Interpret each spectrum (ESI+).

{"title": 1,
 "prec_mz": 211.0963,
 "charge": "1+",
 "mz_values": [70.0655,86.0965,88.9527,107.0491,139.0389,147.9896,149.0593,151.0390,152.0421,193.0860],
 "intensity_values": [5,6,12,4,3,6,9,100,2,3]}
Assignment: Ion C11H15O4+, likely [M+H]+ of C11H14O4; structure open. Retention 3.9 min.
Peak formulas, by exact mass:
  m/z 107.0491 C7H7O+ (C4H8O3 lost)
  m/z 149.0593 C9H9O2+ (C2H6O2 lost)
  m/z 151.0390 C8H7O3+ (C3H8O lost)

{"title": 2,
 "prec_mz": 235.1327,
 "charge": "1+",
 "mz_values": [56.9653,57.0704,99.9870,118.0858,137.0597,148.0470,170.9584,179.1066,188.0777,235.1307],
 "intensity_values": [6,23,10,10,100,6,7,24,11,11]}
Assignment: The ion is C14H19O3+. Retention 4.1 min.
Peak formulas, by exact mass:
  m/z 57.0704 C4H9+ (C10H10O3 lost)
  m/z 137.0597 C8H9O2+ (C6H10O lost)
  m/z 179.1066 C11H15O2+ (C3H4O lost)
  m/z 235.1307 C14H19O3+ precursor

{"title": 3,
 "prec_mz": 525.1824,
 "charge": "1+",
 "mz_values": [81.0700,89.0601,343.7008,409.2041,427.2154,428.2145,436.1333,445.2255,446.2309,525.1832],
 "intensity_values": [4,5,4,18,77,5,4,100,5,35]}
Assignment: Unassigned. Retention 4.2 min.

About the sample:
Organism: Mus musculus
MS platform: Q Exactive
Study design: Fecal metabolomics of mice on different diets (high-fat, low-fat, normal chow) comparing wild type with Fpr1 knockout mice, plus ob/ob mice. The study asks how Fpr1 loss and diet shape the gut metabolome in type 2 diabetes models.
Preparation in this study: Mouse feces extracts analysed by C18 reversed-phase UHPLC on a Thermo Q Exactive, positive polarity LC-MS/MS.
Medium: high-fat diet
Genotype: Fpr1 knockout
Material: feces
Project: SEED - Fpr1
